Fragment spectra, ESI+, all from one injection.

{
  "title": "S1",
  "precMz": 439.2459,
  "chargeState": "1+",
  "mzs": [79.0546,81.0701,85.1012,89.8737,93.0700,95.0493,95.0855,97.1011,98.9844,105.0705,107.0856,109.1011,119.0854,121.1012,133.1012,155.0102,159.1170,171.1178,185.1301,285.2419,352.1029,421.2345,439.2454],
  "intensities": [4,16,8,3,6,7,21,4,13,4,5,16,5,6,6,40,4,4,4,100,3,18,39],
  "assignment": ["","C6H9+","C6H13+","","C7H9+","C6H7O+","C7H11+","","H4O4P+","","C8H11+","C8H13+","C9H11+","C9H13+","C10H13+","C3H8O5P+","C12H15+","C13H15+","","C17H33O3+","","C20H38O7P+","precursor"]
}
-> Ion formula C20H40O8P+; adduct and structure open. Likely class: Glycerophospholipids. Estimated probability 0.97. Observed at 9.9 min.

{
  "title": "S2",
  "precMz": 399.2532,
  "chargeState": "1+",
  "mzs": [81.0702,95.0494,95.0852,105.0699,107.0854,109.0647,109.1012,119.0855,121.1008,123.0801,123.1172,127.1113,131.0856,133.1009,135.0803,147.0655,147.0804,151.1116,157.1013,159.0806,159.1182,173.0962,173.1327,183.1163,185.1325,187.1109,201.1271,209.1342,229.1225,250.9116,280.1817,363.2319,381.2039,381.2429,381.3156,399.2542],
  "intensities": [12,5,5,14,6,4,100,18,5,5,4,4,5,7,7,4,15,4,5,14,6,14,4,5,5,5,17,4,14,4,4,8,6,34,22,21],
  "assignment": ["C6H9+","C6H7O+","C7H11+","C8H9+","C8H11+","C7H9O+","C8H13+","C9H11+","C9H13+","C8H11O+","","","C10H11+","C10H13+","C9H11O+","","C10H11O+","C10H15O+","C12H13+","C11H11O+","","C12H13O+","C13H17+","C14H15+","C14H17+","C13H15O+","C14H17O+","","C15H17O2+","","","C25H31O2+","","C25H33O3+","","precursor"]
}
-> Ion formula C25H35O4+; adduct and structure open. Likely class: Prenol lipids. Estimated probability 1.00. Observed at 9.9 min.

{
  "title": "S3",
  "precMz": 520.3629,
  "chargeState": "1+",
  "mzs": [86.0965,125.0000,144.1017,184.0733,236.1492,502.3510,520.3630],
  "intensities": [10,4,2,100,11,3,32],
  "assignment": ["","","","","C10H22NO5+","","precursor"]
}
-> Lipid: LDGTS 20:5 (C30H49NO6, [M+H]+). The chain is known only by its carbons and double bonds. Observed at 9.9 min.

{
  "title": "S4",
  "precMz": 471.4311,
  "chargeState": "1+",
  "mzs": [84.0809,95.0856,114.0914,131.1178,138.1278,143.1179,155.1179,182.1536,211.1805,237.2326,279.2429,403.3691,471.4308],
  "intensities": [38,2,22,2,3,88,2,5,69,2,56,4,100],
  "assignment": ["C5H10N+","","C6H12NO+","","","C7H15N2O+","","C11H20NO+","C12H23N2O+","","C17H31N2O+","C26H47N2O+","precursor"]
}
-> Ion C31H55N2O+, likely [M+H]+ of C31H54N2O; structure open. Likely class: Prenol lipids. Estimated probability 0.95. Observed at 10.0 min.

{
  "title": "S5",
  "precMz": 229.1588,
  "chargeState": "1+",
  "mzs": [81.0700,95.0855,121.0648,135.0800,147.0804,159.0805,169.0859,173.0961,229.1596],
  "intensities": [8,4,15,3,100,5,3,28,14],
  "assignment": ["C6H9+","","C8H9O+","","C10H11O+","C11H11O+","","C12H13O+","precursor"]
}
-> Ion formula C16H21O+; adduct and structure open. Estimated probability 1.00. Observed at 10.1 min.

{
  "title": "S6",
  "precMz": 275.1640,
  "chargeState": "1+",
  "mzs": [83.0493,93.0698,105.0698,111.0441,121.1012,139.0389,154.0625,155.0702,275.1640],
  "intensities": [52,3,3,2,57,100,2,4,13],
  "assignment": ["C5H7O+","","","","C9H13+","C7H7O3+","","","precursor"]
}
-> Ion formula C17H23O3+; adduct and structure open. Estimated probability 0.99. Observed at 10.2 min.

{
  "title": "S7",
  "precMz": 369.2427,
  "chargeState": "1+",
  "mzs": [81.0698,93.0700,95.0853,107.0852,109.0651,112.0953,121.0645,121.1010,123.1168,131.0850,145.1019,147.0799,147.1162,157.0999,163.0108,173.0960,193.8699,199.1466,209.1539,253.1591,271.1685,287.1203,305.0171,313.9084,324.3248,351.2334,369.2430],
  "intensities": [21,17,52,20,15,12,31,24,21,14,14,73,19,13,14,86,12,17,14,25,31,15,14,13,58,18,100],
  "assignment": ["C6H9+","C7H9+","C7H11+","C8H11+","C7H9O+","","C8H9O+","C9H13+","C9H15+","C10H11+","C11H13+","C10H11O+","C11H15+","","","C12H13O+","","","C13H21O2+","C18H21O+","C18H23O2+","","","","","","precursor"]
}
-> Ion formula C24H33O3+; adduct and structure open. Estimated probability 0.98. Observed at 10.3 min.

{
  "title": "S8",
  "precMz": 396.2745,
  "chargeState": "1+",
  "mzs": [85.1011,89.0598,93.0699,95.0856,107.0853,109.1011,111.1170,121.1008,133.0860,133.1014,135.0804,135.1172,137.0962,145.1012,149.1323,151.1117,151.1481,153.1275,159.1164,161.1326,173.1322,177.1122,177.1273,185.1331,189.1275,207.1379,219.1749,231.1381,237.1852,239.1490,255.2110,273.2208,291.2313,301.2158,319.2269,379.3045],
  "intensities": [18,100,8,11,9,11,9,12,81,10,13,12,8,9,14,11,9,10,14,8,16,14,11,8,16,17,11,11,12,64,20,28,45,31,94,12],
  "assignment": ["C6H13+","","C7H9+","C7H11+","C8H11+","C8H13+","C8H15+","C9H13+","","C10H13+","C9H11O+","C10H15+","C9H13O+","C11H13+","C11H17+","C10H15O+","C11H19+","C10H17O+","C12H15+","C12H17+","C13H17+","","C12H17O+","C14H17+","C13H17O+","C13H19O2+","C15H23O+","","C15H25O2+","","C19H27+","C19H29O+","C19H31O2+","C20H29O2+","C20H31O3+",""]
}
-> Ion C22H38NO5+, likely [M+NH4]+ of C22H34O5; structure open. Estimated probability 0.97. Observed at 10.3 min.

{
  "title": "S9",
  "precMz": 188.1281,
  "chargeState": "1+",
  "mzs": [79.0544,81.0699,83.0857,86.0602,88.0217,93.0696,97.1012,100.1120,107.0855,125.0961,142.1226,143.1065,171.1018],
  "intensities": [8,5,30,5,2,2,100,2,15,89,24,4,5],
  "assignment": ["C6H7+","C6H9+","C6H11+","C4H8NO+","","C7H9+","C7H13+","C6H14N+","C8H11+","C8H13O+","C8H16NO+","C8H15O2+","C9H15O3+"]
}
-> Level 3: related to the [M+H]+ ion of Azelaic acid, O=C(O)CCCCCCCC(=O)O, with +HN -O (-0.9840 Da). Formula C9H17NO3, [M+H]+. Most simply O replaced by NH (such as acid to amide), position undetermined. The formula is firmer than the structure. Observed at 10.8 min.

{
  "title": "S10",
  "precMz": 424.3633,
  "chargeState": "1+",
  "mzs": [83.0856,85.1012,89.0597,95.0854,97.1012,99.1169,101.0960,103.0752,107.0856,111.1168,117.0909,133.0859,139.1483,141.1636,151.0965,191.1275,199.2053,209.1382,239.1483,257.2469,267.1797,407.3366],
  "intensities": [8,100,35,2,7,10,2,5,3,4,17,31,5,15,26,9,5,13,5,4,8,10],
  "assignment": ["C6H11+","C6H13+","","","C7H13+","C7H15+","","C5H11O2+","","","C6H13O2+","","C10H19+","C10H21+","C6H15O4+","C9H19O4+","C13H27O+","C9H21O5+","C10H23O6+","","C12H27O6+","C22H47O6+"]
}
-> Ion C22H50NO6+, likely [M+NH4]+ of C22H46O6; structure open. Likely class: Organooxygen compounds. Estimated probability 0.98. Observed at 10.9 min.
Possible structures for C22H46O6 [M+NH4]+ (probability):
  CCCCCCCCCCOCC(C)OCC(C)OCCOCCOCCO (in silico) 17%
  not listed 83%

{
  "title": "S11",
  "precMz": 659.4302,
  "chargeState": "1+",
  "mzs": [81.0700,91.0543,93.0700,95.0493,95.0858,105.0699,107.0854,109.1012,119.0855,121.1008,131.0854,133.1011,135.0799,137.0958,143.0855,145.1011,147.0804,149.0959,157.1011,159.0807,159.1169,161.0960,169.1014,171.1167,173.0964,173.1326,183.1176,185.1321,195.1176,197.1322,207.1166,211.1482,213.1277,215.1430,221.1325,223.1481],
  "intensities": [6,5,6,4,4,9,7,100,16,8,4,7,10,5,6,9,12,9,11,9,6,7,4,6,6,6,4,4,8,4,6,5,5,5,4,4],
  "assignment": ["C6H9+","","C7H9+","C6H7O+","C7H11+","C8H9+","C8H11+","C8H13+","C9H11+","C9H13+","C10H11+","C10H13+","C9H11O+","C9H13O+","C11H11+","C11H13+","C10H11O+","C10H13O+","C12H13+","C11H11O+","C12H15+","C11H13O+","C13H13+","C13H15+","C12H13O+","C13H17+","C14H15+","C14H17+","C15H15+","C15H17+","C16H15+","C16H19+","C15H17O+","C15H19O+","C17H17+","C17H19+"]
}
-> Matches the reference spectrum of Fucoxanthin. Formula C42H58O6, ion [M+H]+, structure CC(=O)OC1CC(C)(C)C(=C=CC(C)=CC=CC(C)=CC=CC=C(C)C=CC=C(C)C(=O)CC23OC2(C)CC(O)CC3(C)C)C(C)(O)C1. Compound class: Lipids and lipid-like molecules / Prenol lipids. Observed at 11.0 min.

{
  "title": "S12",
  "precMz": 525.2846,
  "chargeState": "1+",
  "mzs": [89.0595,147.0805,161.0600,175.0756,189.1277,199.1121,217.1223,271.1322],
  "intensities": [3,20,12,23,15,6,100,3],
  "assignment": ["","C10H11O+","C10H9O2+","C11H11O2+","C13H17O+","C14H15O+","C14H17O2+",""]
}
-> Best formula C31H40O7 as [M+H]+; not identified further. Observed at 11.0 min.

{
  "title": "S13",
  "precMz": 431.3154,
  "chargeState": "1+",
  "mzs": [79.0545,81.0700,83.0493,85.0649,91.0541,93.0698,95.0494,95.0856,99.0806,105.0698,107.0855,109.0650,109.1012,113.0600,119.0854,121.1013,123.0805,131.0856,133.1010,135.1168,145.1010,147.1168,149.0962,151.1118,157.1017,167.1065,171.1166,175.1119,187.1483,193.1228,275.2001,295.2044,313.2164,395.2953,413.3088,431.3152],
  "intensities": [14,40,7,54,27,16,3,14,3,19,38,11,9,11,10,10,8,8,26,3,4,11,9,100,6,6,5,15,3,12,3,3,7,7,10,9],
  "assignment": ["C6H7+","C6H9+","C5H7O+","C5H9O+","C7H7+","C7H9+","","C7H11+","","C8H9+","C8H11+","C7H9O+","C8H13+","C6H9O2+","C9H11+","C9H13+","C8H11O+","C10H11+","C10H13+","","","C11H15+","C10H13O+","C10H15O+","C12H13+","C10H15O2+","C13H15+","C12H15O+","","C12H17O2+","","","C21H29O2+","C27H39O2+","","precursor"]
}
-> Ion formula C27H43O4+; adduct and structure open. Estimated probability 0.98. Observed at 11.0 min.

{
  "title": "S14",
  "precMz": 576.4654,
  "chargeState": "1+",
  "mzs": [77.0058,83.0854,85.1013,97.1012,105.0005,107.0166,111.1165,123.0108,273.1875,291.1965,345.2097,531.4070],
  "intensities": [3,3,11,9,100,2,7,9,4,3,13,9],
  "assignment": ["","","C6H13+","C7H13+","C3H5O2S+","","C8H15+","C3H7O3S+","C15H29O2S+","","","C30H59O5S+"]
}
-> Ion formula C32H66NO5S+; adduct and structure open. Likely class: Carboxylic acids and derivatives. Estimated probability 0.96. Observed at 11.3 min.

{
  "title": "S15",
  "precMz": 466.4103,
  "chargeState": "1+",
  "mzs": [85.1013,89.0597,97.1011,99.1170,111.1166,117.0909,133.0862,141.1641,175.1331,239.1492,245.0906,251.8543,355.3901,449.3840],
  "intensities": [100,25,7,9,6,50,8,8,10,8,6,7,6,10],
  "assignment": ["C6H13+","","C7H13+","C7H15+","C8H15+","C6H13O2+","","C10H21+","C9H19O3+","C10H23O6+","","","","C25H53O6+"]
}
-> Ion C25H56NO6+, likely [M+NH4]+ of C25H52O6; structure open. Likely class: Organooxygen compounds. Estimated probability 0.96. Observed at 11.5 min.
Possible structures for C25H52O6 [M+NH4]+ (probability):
  CCCCCCCCCCOCC(C)OCC(C)OCC(C)OCC(C)OCC(C)O (in silico) 19%
  CCCCCCCCCCOC(C)COC(C)COC(C)COC(C)COC(C)CO 4%
  not listed 77%

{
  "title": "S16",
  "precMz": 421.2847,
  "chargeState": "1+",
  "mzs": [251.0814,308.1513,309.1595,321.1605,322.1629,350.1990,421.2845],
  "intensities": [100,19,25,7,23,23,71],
  "assignment": ["C15H11N2O2+","C19H20N2O2+•","C19H21N2O2+","C20H21N2O2+","","C22H26N2O2+•","precursor"]
}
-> Ion C27H37N2O2+, likely [M+H]+ of C27H36N2O2; structure open. Likely class: Anthracenes. Estimated probability 0.99. Observed at 12.7 min.
Possible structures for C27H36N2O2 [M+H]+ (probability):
  1-(2-ethylhexylamino)-4-(pentylamino)anthracene-9,10-dione, CCCCCNc1ccc(NCC(CC)CCCC)c2c1C(=O)c1ccccc1C2=O 10%
  CCCCCCCCNc1ccc(NCCCCC)c2c1C(=O)c1ccccc1C2=O (in silico) 9%
  CCCCC(CC)CNc1ccc(NCCC(C)C)c2c1C(=O)c1ccccc1C2=O 9%
  not listed 72%

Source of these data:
Source given for the study: environmental samples
MS platform: Q Exactive
Extract: solid phase extraction (PPL), methanol
Material: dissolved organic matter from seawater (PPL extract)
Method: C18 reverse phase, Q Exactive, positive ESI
Study: Lab ETNP 2017 and 2018
MassIVE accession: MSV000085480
